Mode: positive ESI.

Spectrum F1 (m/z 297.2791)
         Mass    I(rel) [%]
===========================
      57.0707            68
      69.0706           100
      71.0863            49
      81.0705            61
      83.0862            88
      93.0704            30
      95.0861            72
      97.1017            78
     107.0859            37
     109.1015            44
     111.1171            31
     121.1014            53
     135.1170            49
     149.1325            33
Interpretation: Level 4: C19H36O2 | [M+H]+. Retention time: 47.4 min.

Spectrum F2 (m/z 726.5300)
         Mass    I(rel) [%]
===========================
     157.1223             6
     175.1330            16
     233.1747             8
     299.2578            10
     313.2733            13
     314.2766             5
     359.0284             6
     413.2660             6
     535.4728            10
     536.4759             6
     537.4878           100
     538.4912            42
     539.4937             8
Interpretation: phosphatidylglycerol (or its isomer BMP); PG 31:0; C37H73O10P; [M+NH4]+. Retention time: 49.2 min.

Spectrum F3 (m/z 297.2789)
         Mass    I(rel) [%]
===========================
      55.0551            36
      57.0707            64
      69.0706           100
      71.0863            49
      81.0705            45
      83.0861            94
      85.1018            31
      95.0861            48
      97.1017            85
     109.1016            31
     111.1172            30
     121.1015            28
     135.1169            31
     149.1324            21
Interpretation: Assigned ions: 97.1017 C7H13+, 95.0861 C7H11+, 83.0861 C6H11+, 71.0863 C5H11+, 69.0706 C5H9+, 57.0707 C4H9+. Formula C19H36O2 ([M+H]+), rings plus double bonds: 2. No structure assigned. Retention time: 48.5 min.

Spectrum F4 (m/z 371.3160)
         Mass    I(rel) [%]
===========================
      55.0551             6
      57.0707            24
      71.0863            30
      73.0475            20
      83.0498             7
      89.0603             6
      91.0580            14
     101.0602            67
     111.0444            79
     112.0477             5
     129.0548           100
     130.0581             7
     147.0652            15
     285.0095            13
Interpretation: Fragments: 147.0652 C6H11O4+, 129.0548 C6H9O3+, 111.0444 C6H7O2+, 101.0602 C5H9O2+, 71.0863 C5H11+, 57.0707 C4H9+. Di(2-ethylhexyl) adipate, C22H42O4, [M+H]+, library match (level 2). SMILES CCCCC(CC)COC(=O)CCCCC(=O)OCC(CC)CCCC. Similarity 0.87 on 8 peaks. Retention time: 47.1 min.

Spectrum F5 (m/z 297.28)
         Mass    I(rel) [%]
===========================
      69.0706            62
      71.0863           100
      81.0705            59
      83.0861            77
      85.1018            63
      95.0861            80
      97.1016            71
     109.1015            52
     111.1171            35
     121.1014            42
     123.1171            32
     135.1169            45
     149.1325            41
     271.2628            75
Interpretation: Level 4: C19H36O2 | [M+H]+. Retention time: 48.0 min.

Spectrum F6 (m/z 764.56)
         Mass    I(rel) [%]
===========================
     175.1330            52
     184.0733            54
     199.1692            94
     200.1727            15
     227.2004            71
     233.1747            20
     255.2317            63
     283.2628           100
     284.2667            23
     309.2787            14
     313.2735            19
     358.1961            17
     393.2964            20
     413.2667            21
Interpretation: [M+H]+ of PC O-36:6, C44H78NO7P (rule-based lipid annotation). Retention time: 50.0 min.

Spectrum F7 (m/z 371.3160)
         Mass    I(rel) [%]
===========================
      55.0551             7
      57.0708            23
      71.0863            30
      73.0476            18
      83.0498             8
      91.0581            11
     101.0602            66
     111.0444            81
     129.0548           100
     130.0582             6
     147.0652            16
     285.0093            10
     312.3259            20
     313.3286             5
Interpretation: Level 2: Di(2-ethylhexyl) adipate | C22H42O4 | [M+H]+ | CCCCC(CC)COC(=O)CCCCC(=O)OCC(CC)CCCC. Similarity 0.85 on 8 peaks. Retention time: 47.7 min.

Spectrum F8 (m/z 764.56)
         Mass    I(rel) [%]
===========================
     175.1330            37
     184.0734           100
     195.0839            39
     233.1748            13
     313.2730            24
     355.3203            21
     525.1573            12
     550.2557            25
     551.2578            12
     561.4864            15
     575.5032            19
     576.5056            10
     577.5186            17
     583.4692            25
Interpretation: Assigned ions: 233.1748 C12H25O4+, 184.0734 C5H15NO4P+. Lipid: PC O-36:6 (C44H78NO7P, [M+H]+). Sum composition; the individual chains are not resolved. Retention time: 51.9 min.

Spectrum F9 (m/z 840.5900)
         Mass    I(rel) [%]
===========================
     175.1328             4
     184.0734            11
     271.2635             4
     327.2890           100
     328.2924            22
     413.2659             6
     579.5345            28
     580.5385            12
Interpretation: sulfoquinovosyldiacylglycerol; SQDG 17:0_17:0; C43H82O12S; [M+NH4]+. Branching and the place of the chain on the backbone are not determined. Retention time: 52.6 min.

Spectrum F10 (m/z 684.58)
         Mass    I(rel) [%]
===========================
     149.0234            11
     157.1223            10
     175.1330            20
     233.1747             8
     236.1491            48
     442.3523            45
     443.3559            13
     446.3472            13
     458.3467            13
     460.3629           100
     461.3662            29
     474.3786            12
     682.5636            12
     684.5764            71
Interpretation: [M+H]+ of DGTS 30:0, C40H77NO7 (rule-based lipid annotation). Retention time: 52.6 min.

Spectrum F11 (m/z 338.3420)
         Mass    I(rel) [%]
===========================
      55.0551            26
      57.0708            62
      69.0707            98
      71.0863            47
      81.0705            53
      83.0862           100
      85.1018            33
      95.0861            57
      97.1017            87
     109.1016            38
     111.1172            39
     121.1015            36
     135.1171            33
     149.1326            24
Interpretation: Fragments: 97.1017 C7H13+, 83.0862 C6H11+, 69.0707 C5H9+. C22H43NO, seen as [M+H]+: FA 22:1 amide. Retention time: 47.7 min.

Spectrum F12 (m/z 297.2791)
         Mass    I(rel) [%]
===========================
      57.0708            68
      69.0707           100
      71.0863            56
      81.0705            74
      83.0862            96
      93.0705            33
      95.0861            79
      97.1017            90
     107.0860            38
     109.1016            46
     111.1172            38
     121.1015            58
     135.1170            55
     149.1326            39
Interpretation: Main product ions: 83.0862 C6H11+, 69.0707 C5H9+. Level 4: C19H36O2 | [M+H]+. Retention time: 47.0 min.

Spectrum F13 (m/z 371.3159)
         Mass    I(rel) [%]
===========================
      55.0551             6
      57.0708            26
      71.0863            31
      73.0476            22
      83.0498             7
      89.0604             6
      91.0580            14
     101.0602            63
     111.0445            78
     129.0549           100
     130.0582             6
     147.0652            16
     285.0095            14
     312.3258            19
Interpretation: Fragments: 129.0549 C6H9O3+, 111.0445 C6H7O2+. Level 3: C22H42O4 | [M+H]+ | Di(2-ethylhexyl) adipate or isomer | CCCCC(CC)COC(=O)CCCCC(=O)OCC(CC)CCCC. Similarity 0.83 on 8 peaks. Retention time: 47.9 min.

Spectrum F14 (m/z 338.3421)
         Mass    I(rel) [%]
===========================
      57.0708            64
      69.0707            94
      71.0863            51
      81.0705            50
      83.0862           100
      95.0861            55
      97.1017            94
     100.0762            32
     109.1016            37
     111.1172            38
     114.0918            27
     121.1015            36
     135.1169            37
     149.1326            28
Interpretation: Fragment formulas: 97.1017 C7H13+, 83.0862 C6H11+, 69.0707 C5H9+, 57.0708 C4H9+. Lipid FA 22:1 amide (C22H43NO, [M+H]+), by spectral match. Retention time: 47.0 min.

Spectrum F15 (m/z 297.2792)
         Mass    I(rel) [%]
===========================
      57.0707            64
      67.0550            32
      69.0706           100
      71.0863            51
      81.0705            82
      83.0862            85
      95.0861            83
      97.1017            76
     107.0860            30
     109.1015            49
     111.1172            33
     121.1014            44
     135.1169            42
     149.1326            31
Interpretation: Formula only (level 4): C19H36O2, [M+H]+. Retention time: 46.9 min.

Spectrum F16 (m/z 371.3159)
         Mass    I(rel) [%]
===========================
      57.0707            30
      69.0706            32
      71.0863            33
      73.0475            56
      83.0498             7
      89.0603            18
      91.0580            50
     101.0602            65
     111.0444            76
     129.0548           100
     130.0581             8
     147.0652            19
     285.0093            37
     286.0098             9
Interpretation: Fragment formulas: 147.0652 C6H11O4+, 129.0548 C6H9O3+, 111.0444 C6H7O2+, 101.0602 C5H9O2+, 71.0863 C5H11+, 57.0707 C4H9+. Formula C22H42O4, ion [M+H]+. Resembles Di(2-ethylhexyl) adipate (CCCCC(CC)COC(=O)CCCCC(=O)OCC(CC)CCCC) but not peak for peak; possibly an isomer. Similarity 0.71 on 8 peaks. Retention time: 50.1 min.

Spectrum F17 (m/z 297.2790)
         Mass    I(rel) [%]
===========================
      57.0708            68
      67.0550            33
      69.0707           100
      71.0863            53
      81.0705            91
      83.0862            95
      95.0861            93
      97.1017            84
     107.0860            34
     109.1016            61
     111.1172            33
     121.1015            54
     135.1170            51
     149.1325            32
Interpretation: Formula C19H36O2 ([M+H]+), rings plus double bonds: 2. No structure assigned. Retention time: 47.6 min.

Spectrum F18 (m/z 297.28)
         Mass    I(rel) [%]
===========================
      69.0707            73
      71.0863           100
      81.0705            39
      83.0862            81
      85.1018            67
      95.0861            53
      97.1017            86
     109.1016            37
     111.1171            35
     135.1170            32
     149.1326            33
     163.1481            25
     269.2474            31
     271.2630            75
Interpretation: Level 4: C19H36O2 | [M+H]+. Retention time: 48.9 min.

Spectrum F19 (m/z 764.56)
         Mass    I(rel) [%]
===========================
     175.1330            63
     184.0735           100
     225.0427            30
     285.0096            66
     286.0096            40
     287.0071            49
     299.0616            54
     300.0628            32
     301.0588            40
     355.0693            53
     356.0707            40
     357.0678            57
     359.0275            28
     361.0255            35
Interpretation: Level 3: PC O-36:6 | C44H78NO7P | [M+H]+. Retention time: 51.2 min.

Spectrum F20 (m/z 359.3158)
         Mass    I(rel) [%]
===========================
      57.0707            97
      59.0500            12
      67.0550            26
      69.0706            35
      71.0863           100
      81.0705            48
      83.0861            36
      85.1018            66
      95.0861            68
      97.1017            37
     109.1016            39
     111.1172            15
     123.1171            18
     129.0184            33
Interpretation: Fragment formulas: 71.0863 C5H11+, 57.0707 C4H9+. Lipid MG 18:0 (C21H42O4, [M+H]+), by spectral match. Retention time: 48.1 min.

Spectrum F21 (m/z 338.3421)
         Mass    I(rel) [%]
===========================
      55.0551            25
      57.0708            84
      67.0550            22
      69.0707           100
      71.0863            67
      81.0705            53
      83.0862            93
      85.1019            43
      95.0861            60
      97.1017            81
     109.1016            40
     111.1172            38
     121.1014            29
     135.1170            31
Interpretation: [M+H]+ of FA 22:1 amide, C22H43NO; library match, given at the level the spectrum supports. Retention time: 47.9 min.

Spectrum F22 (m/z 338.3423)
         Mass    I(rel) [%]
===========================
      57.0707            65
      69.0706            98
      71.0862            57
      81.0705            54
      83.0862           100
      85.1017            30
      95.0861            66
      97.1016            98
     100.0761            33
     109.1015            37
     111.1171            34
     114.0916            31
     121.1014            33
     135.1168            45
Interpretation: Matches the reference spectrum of FA 22:1 amide: C22H43NO, ion [M+H]+. Double-bond position and branching are not determined. Retention time: 47.4 min.

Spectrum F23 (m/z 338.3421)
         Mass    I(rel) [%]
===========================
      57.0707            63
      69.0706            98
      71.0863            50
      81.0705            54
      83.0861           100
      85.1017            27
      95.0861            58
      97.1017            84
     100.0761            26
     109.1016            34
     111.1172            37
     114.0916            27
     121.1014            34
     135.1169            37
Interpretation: FA 22:1 amide, C22H43NO, [M+H]+ (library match). Retention time: 47.2 min.

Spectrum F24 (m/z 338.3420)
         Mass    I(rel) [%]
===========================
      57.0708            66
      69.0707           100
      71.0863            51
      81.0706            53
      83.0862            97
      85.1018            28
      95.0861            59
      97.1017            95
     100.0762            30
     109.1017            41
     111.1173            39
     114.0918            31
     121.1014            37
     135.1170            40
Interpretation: Lipid FA 22:1 amide (C22H43NO, [M+H]+), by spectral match. Retention time: 47.5 min.

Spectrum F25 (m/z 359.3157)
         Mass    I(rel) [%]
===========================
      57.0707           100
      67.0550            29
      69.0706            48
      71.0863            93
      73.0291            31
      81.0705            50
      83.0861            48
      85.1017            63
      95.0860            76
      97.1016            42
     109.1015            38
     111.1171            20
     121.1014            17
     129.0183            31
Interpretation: Level 3: C21H42O4 | [M+H]+ | MG 18:0 or isomer. Retention time: 48.5 min.

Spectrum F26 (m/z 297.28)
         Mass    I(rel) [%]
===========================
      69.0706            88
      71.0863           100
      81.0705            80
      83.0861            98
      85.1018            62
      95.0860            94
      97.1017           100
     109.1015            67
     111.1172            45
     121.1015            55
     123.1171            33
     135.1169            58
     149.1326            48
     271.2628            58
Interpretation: Level 3: C19H36O2 | [M+H]+ | Lactobacillic acid or isomer | CCCCCCC1CC1CCCCCCCCCC(=O)O. Retention time: 48.1 min.

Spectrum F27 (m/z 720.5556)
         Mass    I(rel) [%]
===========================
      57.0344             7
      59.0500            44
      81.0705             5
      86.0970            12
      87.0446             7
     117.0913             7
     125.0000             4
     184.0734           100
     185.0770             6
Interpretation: Main product ions: 184.0734 C5H15NO4P+, 86.0970 C5H12N+, 59.0500 C3H7O+. Lipid: PC 31:0 (C39H78NO8P, [M+H]+). Retention time: 51.5 min.

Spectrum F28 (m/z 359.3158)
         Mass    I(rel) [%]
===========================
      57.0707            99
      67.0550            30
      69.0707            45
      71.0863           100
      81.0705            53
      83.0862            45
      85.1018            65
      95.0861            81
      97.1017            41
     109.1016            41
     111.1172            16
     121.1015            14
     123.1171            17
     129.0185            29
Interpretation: Peaks explained: 95.0861 C7H11+, 85.1018 C6H13+, 71.0863 C5H11+, 57.0707 C4H9+. [M+H]+ of MG 18:0, C21H42O4; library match, given at the level the spectrum supports. Retention time: 47.7 min.

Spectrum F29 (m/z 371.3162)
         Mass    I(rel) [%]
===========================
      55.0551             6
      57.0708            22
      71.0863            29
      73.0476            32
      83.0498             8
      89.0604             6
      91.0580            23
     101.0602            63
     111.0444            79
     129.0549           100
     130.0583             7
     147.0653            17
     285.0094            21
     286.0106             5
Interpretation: Main product ions: 147.0653 C6H11O4+, 129.0549 C6H9O3+, 111.0444 C6H7O2+, 101.0602 C5H9O2+, 71.0863 C5H11+, 57.0708 C4H9+. Tentative: Di(2-ethylhexyl) adipate (C22H42O4, [M+H]+), CCCCC(CC)COC(=O)CCCCC(=O)OCC(CC)CCCC, or a close isomer. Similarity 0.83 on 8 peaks. Retention time: 47.0 min.

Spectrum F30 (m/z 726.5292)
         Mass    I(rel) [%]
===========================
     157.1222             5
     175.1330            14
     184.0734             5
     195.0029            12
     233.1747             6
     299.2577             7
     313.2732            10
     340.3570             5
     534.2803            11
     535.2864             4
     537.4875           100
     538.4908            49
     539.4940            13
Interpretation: [M+NH4]+ of PG 31:0, C37H73O10P (rule-based lipid annotation). Retention time: 49.8 min.

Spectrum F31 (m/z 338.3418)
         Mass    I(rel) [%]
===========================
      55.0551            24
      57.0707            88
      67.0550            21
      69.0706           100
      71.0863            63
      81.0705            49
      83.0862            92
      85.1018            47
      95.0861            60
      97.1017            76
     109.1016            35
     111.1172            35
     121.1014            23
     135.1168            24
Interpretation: C22H43NO, seen as [M+H]+: FA 22:1 amide. Retention time: 48.1 min.

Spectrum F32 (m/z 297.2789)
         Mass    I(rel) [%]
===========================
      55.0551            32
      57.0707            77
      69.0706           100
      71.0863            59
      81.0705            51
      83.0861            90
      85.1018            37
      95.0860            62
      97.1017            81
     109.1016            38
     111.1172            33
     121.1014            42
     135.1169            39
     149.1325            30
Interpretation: Assigned ions: 97.1017 C7H13+, 83.0861 C6H11+, 69.0706 C5H9+, 57.0707 C4H9+. Formula C19H36O2 ([M+H]+), rings plus double bonds: 2. No structure assigned. Retention time: 48.3 min.

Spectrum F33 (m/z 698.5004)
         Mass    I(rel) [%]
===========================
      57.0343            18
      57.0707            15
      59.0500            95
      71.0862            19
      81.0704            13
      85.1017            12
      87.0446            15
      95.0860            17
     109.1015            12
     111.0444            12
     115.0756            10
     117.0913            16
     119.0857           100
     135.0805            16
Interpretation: [M+H]+ of DGTS 32:7, C42H67NO7 (rule-based lipid annotation). Retention time: 52.4 min.

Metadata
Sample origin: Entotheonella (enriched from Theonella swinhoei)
Acquired on: Q Exactive
Study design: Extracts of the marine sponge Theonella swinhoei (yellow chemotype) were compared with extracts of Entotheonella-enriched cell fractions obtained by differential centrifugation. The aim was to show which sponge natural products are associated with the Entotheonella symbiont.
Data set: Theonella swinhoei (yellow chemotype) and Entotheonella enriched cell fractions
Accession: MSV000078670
